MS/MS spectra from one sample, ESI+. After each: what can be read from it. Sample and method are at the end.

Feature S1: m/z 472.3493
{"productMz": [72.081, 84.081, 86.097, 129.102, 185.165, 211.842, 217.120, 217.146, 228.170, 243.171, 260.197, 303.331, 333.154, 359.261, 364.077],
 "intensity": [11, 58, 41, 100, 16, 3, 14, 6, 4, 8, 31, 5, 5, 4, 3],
 "label": ["C4H10N+", "C5H10N+", "C5H12N+", "C6H13N2O+", "C10H21N2O+", "", "", "C12H17N4+", "", "C12H23N2O3+", "C12H26N3O3+", "", "", "", ""]}
ID: Ion C23H46N5O5+, likely [M+H]+ of C23H45N5O5; structure open. Likely class: Polypeptides. tR 1.6 min.

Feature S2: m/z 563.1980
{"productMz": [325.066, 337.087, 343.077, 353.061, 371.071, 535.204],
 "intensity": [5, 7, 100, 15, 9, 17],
 "label": ["C14H14FN2O4S+", "", "C14H16FN2O5S+", "C15H14FN2O5S+", "C15H16FN2O6S+", "C22H33F2N4O7S+ (loss of CO)"]}
ID: C23H33F2N4O8S+ fits the precursor and fragments; [M+H]+ of C23H32F2N4O8S. Structure not assigned. tR 1.6 min.

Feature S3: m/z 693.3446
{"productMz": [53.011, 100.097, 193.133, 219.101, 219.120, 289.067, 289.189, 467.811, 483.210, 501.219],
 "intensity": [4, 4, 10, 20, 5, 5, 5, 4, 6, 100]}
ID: Unknown. tR 1.7 min.

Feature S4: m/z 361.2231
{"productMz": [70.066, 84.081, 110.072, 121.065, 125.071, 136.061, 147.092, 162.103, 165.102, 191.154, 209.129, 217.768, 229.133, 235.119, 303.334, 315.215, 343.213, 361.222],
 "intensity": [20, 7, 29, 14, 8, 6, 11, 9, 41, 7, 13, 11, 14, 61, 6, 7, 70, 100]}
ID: Unassigned. tR 1.7 min.

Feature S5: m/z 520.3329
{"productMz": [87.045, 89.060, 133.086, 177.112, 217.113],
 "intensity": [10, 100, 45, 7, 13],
 "label": ["C4H7O2+", "C4H9O2+", "C6H13O3+", "C8H17O4+", ""]}
ID: Formula C22H46O12, ion [M+NH4]+. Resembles undecaethylene glycol (C(COCCO)OCCOCCOCCOCCOCCOCCOCCOCCOCCO) but not peak for peak; possibly an isomer. Class: Organic oxygen compounds / Organooxygen compounds. tR 1.7 min.

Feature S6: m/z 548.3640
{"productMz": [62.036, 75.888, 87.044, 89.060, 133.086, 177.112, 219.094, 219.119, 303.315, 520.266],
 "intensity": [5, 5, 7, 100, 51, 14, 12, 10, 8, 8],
 "label": ["", "", "C4H7O2+", "C4H9O2+", "C6H13O3+", "C8H17O4+", "", "", "", ""]}
ID: Ion C24H54NO12+, likely [M+NH4]+ of C24H50O12; structure open. Likely class: Organooxygen compounds. tR 1.7 min.
Chance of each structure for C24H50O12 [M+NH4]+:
  CCOCCOCCOCCOCCOCCOCCOCCOCCOCCOCCOCCO (in silico), p=0.13
  something else, p=0.87

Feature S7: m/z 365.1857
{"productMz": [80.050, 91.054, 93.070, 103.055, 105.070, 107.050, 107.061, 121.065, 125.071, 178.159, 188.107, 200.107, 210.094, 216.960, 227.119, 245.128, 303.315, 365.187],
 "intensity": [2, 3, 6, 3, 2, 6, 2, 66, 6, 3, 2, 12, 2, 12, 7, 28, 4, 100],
 "label": ["", "", "C7H9+", "C8H7+", "", "C7H7O+", "", "C8H9O+", "C6H9N2O+", "C12H20N+", "", "C13H14NO+", "", "", "C14H15N2O+", "C14H17N2O2+", "", "C22H25N2O3+ precursor"]}
ID: Ion formula C22H25N2O3+; adduct and structure open. tR 1.8 min.

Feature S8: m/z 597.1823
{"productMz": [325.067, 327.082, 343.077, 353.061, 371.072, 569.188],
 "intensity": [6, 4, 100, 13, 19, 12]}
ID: No confident match or formula. tR 1.8 min.

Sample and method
Organism or sample type: Staphylococcus
Mass spectrometer: Q Exactive HF
Preparation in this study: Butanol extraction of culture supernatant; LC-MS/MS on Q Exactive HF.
Medium: BHI
Data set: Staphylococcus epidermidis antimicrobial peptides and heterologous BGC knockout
Keywords: Antimicrobial Peptides, Non-targeted Metabolomics
MassIVE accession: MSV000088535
